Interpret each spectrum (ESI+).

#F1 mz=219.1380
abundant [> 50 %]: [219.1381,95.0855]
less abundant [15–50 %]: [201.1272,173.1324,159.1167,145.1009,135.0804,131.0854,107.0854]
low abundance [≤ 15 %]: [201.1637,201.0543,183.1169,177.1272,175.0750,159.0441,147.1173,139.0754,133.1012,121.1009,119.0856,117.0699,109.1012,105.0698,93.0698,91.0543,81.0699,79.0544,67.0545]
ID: Ion formula C14H19O2+; adduct and structure open. Elutes at 3.3 min.
Fragment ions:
219.1381 = precursor
201.1272 = C14H17O+ loss of H2O
183.1169 = C14H15+ loss of 2 H2O
177.1272 = C12H17O+ loss of C2H2O
175.0750 = C11H11O2+ loss of C3H8
173.1324 = C13H17+ loss of CH2O2
159.1167 = C12H15+ loss of C2H4O2
147.1173 = C11H15+ loss of C3H4O2
145.1009 = C11H13+ loss of C3H6O2
139.0754 = C8H11O2+ loss of C6H8
135.0804 = C9H11O+ loss of C5H8O
133.1012 = C10H13+ loss of C4H6O2
131.0854 = C10H11+ loss of C4H8O2
121.1009 = C9H13+ loss of C5H6O2
119.0856 = C9H11+
117.0699 = C9H9+
109.1012 = C8H13+
107.0854 = C8H11+
105.0698 = C8H9+
95.0855 = C7H11+
93.0698 = C7H9+
91.0543 = C7H7+
81.0699 = C6H9+
79.0544 = C6H7+
67.0545 = C5H7+

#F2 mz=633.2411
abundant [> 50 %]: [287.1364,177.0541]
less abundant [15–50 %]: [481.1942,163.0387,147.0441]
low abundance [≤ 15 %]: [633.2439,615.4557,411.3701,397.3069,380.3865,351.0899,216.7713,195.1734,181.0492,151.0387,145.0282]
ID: No annotation. Elutes at 3.4 min.

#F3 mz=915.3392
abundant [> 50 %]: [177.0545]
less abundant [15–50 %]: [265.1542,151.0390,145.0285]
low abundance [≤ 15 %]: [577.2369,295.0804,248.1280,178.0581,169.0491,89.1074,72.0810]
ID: No annotation. Elutes at 3.1 min.

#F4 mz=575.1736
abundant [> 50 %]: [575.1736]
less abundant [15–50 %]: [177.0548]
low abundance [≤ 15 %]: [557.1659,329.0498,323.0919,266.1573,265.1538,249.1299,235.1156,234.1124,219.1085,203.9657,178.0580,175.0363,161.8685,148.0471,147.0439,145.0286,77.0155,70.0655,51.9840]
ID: Not annotated. Elutes at 3.0 min.

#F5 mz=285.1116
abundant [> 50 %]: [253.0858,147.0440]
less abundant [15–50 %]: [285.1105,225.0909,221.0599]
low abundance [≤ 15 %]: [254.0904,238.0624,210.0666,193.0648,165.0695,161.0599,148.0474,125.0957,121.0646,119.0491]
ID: Ion formula C17H17O4+; adduct and structure open. Elutes at 3.4 min.
Fragment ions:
285.1105 = precursor
253.0858 = C16H13O3+ loss of CH4O
225.0909 = C15H13O2+ loss of C2H4O2
221.0599 = C15H9O2+ loss of C2H8O2
193.0648 = C14H9O+ loss of C3H8O3
161.0599 = C10H9O2+
147.0440 = C9H7O2+
121.0646 = C8H9O+

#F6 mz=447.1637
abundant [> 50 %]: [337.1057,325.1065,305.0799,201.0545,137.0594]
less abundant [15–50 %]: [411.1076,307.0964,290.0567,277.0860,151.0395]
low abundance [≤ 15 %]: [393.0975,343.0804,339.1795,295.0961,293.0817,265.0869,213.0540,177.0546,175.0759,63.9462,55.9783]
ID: Unassigned. Elutes at 3.6 min.

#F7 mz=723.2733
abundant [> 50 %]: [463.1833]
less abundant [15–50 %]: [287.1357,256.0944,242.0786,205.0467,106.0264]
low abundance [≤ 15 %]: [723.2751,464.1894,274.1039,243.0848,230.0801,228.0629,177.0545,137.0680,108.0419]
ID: Unassigned. Elutes at 3.3 min.

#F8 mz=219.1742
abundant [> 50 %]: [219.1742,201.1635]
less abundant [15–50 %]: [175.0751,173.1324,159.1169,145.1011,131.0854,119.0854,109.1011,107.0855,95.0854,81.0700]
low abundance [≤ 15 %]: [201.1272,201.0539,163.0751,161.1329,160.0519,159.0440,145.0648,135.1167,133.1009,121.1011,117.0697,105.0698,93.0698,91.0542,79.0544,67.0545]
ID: Ion formula C15H23O+; adduct and structure open. Elutes at 3.2 min.
Fragment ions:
219.1742 = precursor
201.1635 = C15H21+ loss of H2O
173.1324 = C13H17+ loss of C2H6O
161.1329 = C12H17+ loss of C3H6O
159.1169 = C12H15+ loss of C3H8O
145.1011 = C11H13+ loss of C4H10O
135.1167 = C10H15+ loss of C5H8O
133.1009 = C10H13+ loss of C5H10O
131.0854 = C10H11+ loss of C5H12O
121.1011 = C9H13+ loss of C6H10O
119.0854 = C9H11+
117.0697 = C9H9+
109.1011 = C8H13+
107.0855 = C8H11+
105.0698 = C8H9+
95.0854 = C7H11+
93.0698 = C7H9+
91.0542 = C7H7+
81.0700 = C6H9+
79.0544 = C6H7+
67.0545 = C5H7+

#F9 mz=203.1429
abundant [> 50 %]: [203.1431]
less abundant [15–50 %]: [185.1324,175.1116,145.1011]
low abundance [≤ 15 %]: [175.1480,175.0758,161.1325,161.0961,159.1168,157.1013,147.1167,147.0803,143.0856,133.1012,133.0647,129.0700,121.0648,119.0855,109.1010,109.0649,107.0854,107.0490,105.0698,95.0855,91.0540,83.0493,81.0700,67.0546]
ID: Ion formula C14H19O+; adduct and structure open. Elutes at 3.2 min.
Fragment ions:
203.1431 = precursor
185.1324 = C14H17+ loss of H2O
175.1480 = C13H19+ loss of CO
175.1116 = C12H15O+ loss of C2H4
161.1325 = C12H17+ loss of C2H2O
161.0961 = C11H13O+ loss of C3H6
159.1168 = C12H15+ loss of C2H4O
157.1013 = C12H13+ loss of C2H6O
147.1167 = C11H15+ loss of C3H4O
147.0803 = C10H11O+ loss of C4H8
145.1011 = C11H13+ loss of C3H6O
143.0856 = C11H11+ loss of C3H8O
133.1012 = C10H13+ loss of C4H6O
133.0647 = C9H9O+ loss of C5H10
129.0700 = C10H9+ loss of C4H10O
121.0648 = C8H9O+ loss of C6H10
119.0855 = C9H11+ loss of C5H8O
109.1010 = C8H13+ loss of C6H6O
109.0649 = C7H9O+ loss of C7H10
107.0854 = C8H11+ loss of C6H8O
107.0490 = C7H7O+ loss of C7H12
105.0698 = C8H9+ loss of C6H10O
95.0855 = C7H11+
91.0540 = C7H7+
83.0493 = C5H7O+
81.0700 = C6H9+
67.0546 = C5H7+

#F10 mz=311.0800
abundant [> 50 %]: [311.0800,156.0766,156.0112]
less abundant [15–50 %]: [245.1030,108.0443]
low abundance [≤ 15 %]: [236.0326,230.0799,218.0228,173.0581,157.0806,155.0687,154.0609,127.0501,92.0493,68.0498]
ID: [M+H]+, C12H14N4O4S, COc1cc(NS(=O)(=O)c2ccc(N)cc2)nc(OC)n1, Sulfadimethoxine [level 2] Alternative with the same formula: Sulfadoxine (COc1ncnc(NS(=O)(=O)c2ccc(N)cc2)c1OC). Elutes at 3.6 min.
Fragment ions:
311.0800 = precursor
245.1030 = C12H13N4O2+ loss of H2O2S
218.0228 = C6H8N3O4S+ loss of C6H7N
156.0766 = C6H10N3O2+
156.0112 = C6H6NO2S+
154.0609 = C6H8N3O2+
127.0501 = C5H7N2O2+
108.0443 = C6H6NO+
92.0493 = C6H6N+

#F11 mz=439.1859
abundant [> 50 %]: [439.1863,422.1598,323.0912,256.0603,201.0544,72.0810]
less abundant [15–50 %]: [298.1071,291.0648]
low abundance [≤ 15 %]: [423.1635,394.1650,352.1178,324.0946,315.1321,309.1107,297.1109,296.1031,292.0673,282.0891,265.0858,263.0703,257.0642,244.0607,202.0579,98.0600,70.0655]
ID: Ion formula probably C24H27N2O6+. Elutes at 3.0 min.
Fragment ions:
439.1863 = precursor
422.1598 = C24H24NO6+ loss of NH3
394.1650 = C23H24NO5+ loss of CH3NO
323.0912 = C19H15O5+
298.1071 = C17H16NO4+
297.1109 = C18H17O4+
291.0648 = C18H11O4+
265.0858 = C17H13O3+
256.0603 = C14H10NO4+
201.0544 = C12H9O3+
98.0600 = C5H8NO+
72.0810 = C4H10N+

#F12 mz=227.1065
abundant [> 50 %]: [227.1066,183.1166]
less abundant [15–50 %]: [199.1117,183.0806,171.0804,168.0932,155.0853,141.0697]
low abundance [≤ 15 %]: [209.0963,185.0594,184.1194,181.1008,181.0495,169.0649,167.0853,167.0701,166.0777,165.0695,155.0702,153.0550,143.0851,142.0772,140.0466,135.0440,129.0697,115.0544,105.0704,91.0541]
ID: Ion formula C15H15O2+; adduct and structure open. Elutes at 3.5 min.
Fragment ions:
227.1066 = precursor
209.0963 = C15H13O+ loss of H2O
199.1117 = C14H15O+ loss of CO
185.0594 = C12H9O2+ loss of C3H6
183.1166 = C14H15+ loss of CO2
183.0806 = C13H11O+ loss of C2H4O
181.1008 = C14H13+ loss of CH2O2
171.0804 = C12H11O+ loss of C3H4O
168.0932 = C13H12+•
167.0853 = C13H11+ loss of C2H4O2
165.0695 = C13H9+ loss of C2H6O2
155.0853 = C12H11+ loss of C3H4O2
143.0851 = C11H11+ loss of C4H4O2
141.0697 = C11H9+ loss of C4H6O2
135.0440 = C8H7O2+ loss of C7H8
129.0697 = C10H9+ loss of C5H6O2
115.0544 = C9H7+
105.0704 = C8H9+
91.0541 = C7H7+

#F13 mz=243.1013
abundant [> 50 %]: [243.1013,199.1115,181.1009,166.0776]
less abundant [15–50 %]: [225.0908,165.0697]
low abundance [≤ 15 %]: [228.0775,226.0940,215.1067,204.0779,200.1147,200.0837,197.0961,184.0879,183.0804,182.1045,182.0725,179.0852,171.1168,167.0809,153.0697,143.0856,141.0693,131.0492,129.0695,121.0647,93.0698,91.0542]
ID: Ion formula C15H15O3+; adduct and structure open. Elutes at 3.5 min.
Fragment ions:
243.1013 = precursor
225.0908 = C15H13O2+ loss of H2O
215.1067 = C14H15O2+ loss of CO
199.1115 = C14H15O+ loss of CO2
197.0961 = C14H13O+ loss of CH2O2
184.0879 = C13H12O+•
183.0804 = C13H11O+ loss of C2H4O2
181.1009 = C14H13+ loss of CH2O3
179.0852 = C14H11+ loss of CH2O2 + H2O
171.1168 = C13H15+ loss of C2O3
166.0776 = C13H10+•
165.0697 = C13H9+ loss of C2H6O3
153.0697 = C12H9+ loss of C3H6O3
143.0856 = C11H11+
131.0492 = C9H7O+
129.0695 = C10H9+
121.0647 = C8H9O+
91.0542 = C7H7+

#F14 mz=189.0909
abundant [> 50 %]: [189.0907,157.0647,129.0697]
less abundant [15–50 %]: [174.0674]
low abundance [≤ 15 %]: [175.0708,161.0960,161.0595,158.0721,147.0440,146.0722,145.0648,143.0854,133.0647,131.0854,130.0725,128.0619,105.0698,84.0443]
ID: Ion formula C12H13O2+; adduct and structure open. Elutes at 3.1 min.
Fragment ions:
189.0907 = precursor
174.0674 = C11H10O2+•
161.0960 = C11H13O+ loss of CO
161.0595 = C10H9O2+ loss of C2H4
157.0647 = C11H9O+ loss of CH4O
143.0854 = C11H11+ loss of CH2O2
131.0854 = C10H11+ loss of C2H2O2
129.0697 = C10H9+ loss of C2H4O2
128.0619 = C10H8+•

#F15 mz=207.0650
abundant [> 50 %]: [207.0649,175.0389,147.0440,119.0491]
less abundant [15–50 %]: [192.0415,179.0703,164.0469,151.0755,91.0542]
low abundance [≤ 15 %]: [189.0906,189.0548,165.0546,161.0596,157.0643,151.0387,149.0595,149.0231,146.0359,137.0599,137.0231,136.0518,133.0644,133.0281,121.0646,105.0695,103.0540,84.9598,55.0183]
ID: Ion formula C11H11O4+; adduct and structure open. Likely class: Cinnamic acids and derivatives. Elutes at 3.5 min.
Fragment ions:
207.0649 = precursor
192.0415 = C10H8O4+•
189.0548 = C11H9O3+ loss of H2O
179.0703 = C10H11O3+ loss of CO
175.0389 = C10H7O3+ loss of CH4O
165.0546 = C9H9O3+ loss of C2H2O
164.0469 = C9H8O3+•
161.0596 = C10H9O2+ loss of CH2O2
151.0755 = C9H11O2+ loss of C2O2
151.0387 = C8H7O3+ loss of C3H4O
149.0595 = C9H9O2+ loss of C2H2O2
149.0231 = C8H5O3+ loss of C3H6O
147.0440 = C9H7O2+ loss of C2H4O2
137.0599 = C8H9O2+ loss of C3H2O2
137.0231 = C7H5O3+ loss of C4H6O
133.0644 = C9H9O+ loss of C2H2O3
121.0646 = C8H9O+ loss of C3H2O3
119.0491 = C8H7O+ loss of C3H4O3
105.0695 = C8H9+
103.0540 = C8H7+
91.0542 = C7H7+
55.0183 = C3H3O+

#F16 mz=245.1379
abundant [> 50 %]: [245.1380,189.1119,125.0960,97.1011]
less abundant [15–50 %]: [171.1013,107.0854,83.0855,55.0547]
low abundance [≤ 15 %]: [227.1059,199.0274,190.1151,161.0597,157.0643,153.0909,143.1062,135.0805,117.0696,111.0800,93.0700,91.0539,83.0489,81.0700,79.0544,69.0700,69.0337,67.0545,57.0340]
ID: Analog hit: Diethyl 2-methyl-3-oxosuccinate | CCOC(=O)C(=O)C(C)C(=O)OCC | [M+H]+ | delta +42.0470 | +C3H6. (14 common, 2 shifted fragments) That gives C12H20O5 ([M+H]+). The scaffold is a hypothesis. Elutes at 3.1 min.
Fragment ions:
245.1380 = precursor
189.1119 = C9H17O4+ loss of C3H4O
171.1013 = C9H15O3+ loss of C3H6O2
153.0909 = C9H13O2+ loss of C3H8O3
135.0805 = C9H11O+
125.0960 = C8H13O+
111.0800 = C7H11O+
107.0854 = C8H11+
97.1011 = C7H13+
93.0700 = C7H9+
83.0855 = C6H11+
81.0700 = C6H9+
79.0544 = C6H7+
69.0700 = C5H9+
69.0337 = C4H5O+
67.0545 = C5H7+
57.0340 = C3H5O+
55.0547 = C4H7+

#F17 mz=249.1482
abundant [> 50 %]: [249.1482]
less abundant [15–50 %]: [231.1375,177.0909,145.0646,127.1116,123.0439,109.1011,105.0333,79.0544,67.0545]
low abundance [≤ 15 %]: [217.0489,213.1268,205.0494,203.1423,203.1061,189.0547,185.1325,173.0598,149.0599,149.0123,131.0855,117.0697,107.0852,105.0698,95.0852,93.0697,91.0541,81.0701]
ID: Ion formula C15H21O3+; adduct and structure open. Elutes at 3.6 min.
Fragment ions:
249.1482 = precursor
231.1375 = C15H19O2+ loss of H2O
213.1268 = C15H17O+ loss of 2 H2O
203.1423 = C14H19O+ loss of CH2O2
203.1061 = C13H15O2+ loss of C2H6O
185.1325 = C14H17+ loss of CH2O2 + H2O
177.0909 = C11H13O2+ loss of C4H8O
149.0599 = C9H9O2+
145.0646 = C10H9O+
131.0855 = C10H11+
127.1116 = C8H15O+
123.0439 = C7H7O2+
117.0697 = C9H9+
109.1011 = C8H13+
107.0852 = C8H11+
105.0698 = C8H9+
105.0333 = C7H5O+
95.0852 = C7H11+
93.0697 = C7H9+
91.0541 = C7H7+
81.0701 = C6H9+
79.0544 = C6H7+
67.0545 = C5H7+

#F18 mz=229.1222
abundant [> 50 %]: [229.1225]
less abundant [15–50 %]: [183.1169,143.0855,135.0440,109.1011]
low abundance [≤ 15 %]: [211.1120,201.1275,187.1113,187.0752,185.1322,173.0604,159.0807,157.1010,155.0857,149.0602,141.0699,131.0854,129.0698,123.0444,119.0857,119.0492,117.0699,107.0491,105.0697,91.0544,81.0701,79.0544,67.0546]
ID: Ion formula C15H17O2+; adduct and structure open. Elutes at 3.0 min.
Fragment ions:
229.1225 = precursor
211.1120 = C15H15O+ loss of H2O
201.1275 = C14H17O+ loss of CO
187.1113 = C13H15O+ loss of C2H2O
187.0752 = C12H11O2+ loss of C3H6
185.1322 = C14H17+ loss of CO2
183.1169 = C14H15+ loss of CH2O2
173.0604 = C11H9O2+ loss of C4H8
159.0807 = C11H11O+ loss of C4H6O
157.1010 = C12H13+ loss of C3H4O2
155.0857 = C12H11+ loss of C3H6O2
149.0602 = C9H9O2+ loss of C6H8
143.0855 = C11H11+ loss of C4H6O2
141.0699 = C11H9+ loss of C4H8O2
135.0440 = C8H7O2+ loss of C7H10
131.0854 = C10H11+ loss of C5H6O2
129.0698 = C10H9+
123.0444 = C7H7O2+
119.0857 = C9H11+
119.0492 = C8H7O+
117.0699 = C9H9+
109.1011 = C8H13+
107.0491 = C7H7O+
105.0697 = C8H9+
91.0544 = C7H7+
81.0701 = C6H9+
79.0544 = C6H7+
67.0546 = C5H7+

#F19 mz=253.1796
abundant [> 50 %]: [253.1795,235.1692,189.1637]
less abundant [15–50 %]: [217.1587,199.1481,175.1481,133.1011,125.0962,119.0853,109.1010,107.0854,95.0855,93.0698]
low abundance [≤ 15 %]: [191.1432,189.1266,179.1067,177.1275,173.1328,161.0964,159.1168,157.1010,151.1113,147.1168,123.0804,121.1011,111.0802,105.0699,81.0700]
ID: C15H25O3+; most likely C15H24O3 as [M+H]+. No structure assigned. Elutes at 3.3 min.
Fragment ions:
253.1795 = precursor
235.1692 = C15H23O2+ loss of H2O
217.1587 = C15H21O+ loss of 2 H2O
199.1481 = C15H19+ loss of 3 H2O
191.1432 = C13H19O+ loss of C2H6O2
189.1637 = C14H21+ loss of CH2O2 + H2O
189.1266 = C13H17O+ loss of C2H8O2
179.1067 = C11H15O2+ loss of C4H10O
177.1275 = C12H17O+ loss of C3H8O2
175.1481 = C13H19+ loss of C2H6O3
173.1328 = C13H17+ loss of C2H8O3
159.1168 = C12H15+ loss of C3H10O3
157.1010 = C12H13+ loss of C3H12O3
151.1113 = C10H15O+
147.1168 = C11H15+
133.1011 = C10H13+
125.0962 = C8H13O+
123.0804 = C8H11O+
121.1011 = C9H13+
119.0853 = C9H11+
111.0802 = C7H11O+
109.1010 = C8H13+
107.0854 = C8H11+
105.0699 = C8H9+
95.0855 = C7H11+
93.0698 = C7H9+
81.0700 = C6H9+

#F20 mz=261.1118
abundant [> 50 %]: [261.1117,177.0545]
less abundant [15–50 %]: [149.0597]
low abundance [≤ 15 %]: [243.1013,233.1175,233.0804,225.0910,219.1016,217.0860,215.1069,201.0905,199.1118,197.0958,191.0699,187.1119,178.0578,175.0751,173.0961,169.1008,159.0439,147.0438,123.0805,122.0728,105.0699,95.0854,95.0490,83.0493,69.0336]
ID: Ion formula C15H17O4+; adduct and structure open. Elutes at 3.1 min.
Fragment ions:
261.1117 = precursor
243.1013 = C15H15O3+ loss of H2O
233.1175 = C14H17O3+ loss of CO
225.0910 = C15H13O2+ loss of 2 H2O
219.1016 = C13H15O3+ loss of C2H2O
215.1069 = C14H15O2+ loss of CH2O2
197.0958 = C14H13O+ loss of CH2O2 + H2O
187.1119 = C13H15O+ loss of C2H2O3
177.0545 = C10H9O3+ loss of C5H8O
169.1008 = C13H13+ loss of C2H4O4
149.0597 = C9H9O2+
123.0805 = C8H11O+
95.0854 = C7H11+
83.0493 = C5H7O+
69.0336 = C4H5O+

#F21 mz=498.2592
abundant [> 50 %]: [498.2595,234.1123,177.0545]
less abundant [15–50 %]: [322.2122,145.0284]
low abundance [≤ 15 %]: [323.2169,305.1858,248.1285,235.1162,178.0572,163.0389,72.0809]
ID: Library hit: Di-feruloyl-spermidine; C27H35N3O6; [M+H]+; COc1cc(C=CC(=O)NCCCCNCCCNC(=O)C=Cc2ccc(O)c(OC)c2)ccc1O. Elutes at 3.2 min.
Fragment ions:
498.2595 = precursor
322.2122 = C17H28N3O3+
305.1858 = C17H25N2O3+
234.1123 = C13H16NO3+ (piece *CCCNC(=O)C=Cc1ccc(O)c(OC)c1)
177.0545 = C10H9O3+ feruloyl acylium
145.0284 = C9H5O2+

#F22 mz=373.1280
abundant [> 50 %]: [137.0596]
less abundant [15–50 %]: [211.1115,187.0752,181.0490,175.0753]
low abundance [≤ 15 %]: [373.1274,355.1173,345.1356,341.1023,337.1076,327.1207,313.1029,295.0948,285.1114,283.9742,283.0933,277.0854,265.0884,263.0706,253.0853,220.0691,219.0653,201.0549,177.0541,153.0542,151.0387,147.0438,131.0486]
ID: Ion formula C20H21O7+; adduct and structure open. Elutes at 3.5 min.
Fragment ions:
373.1274 = precursor
355.1173 = C20H19O6+ loss of H2O
341.1023 = C19H17O6+ loss of CH4O
285.1114 = C17H17O4+ loss of C3H4O3
277.0854 = C18H13O3+ loss of C2H8O4
253.0853 = C16H13O3+
219.0653 = C12H11O4+
211.1115 = C15H15O+
201.0549 = C12H9O3+
187.0752 = C12H11O2+
181.0490 = C9H9O4+
177.0541 = C10H9O3+
175.0753 = C11H11O2+
153.0542 = C8H9O3+
151.0387 = C8H7O3+
147.0438 = C9H7O2+
137.0596 = C8H9O2+
131.0486 = C9H7O+

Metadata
Source given for the study: C57BL/6N
MS platform: Q Exactive
Time: necropsy
Latitude and longitude as deposited: 42.06 N, 87.67 W
Method: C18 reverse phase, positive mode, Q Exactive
Material: rodent bedding
Extract: methanol-water (1:1)
Title: ONR Primary - Stool
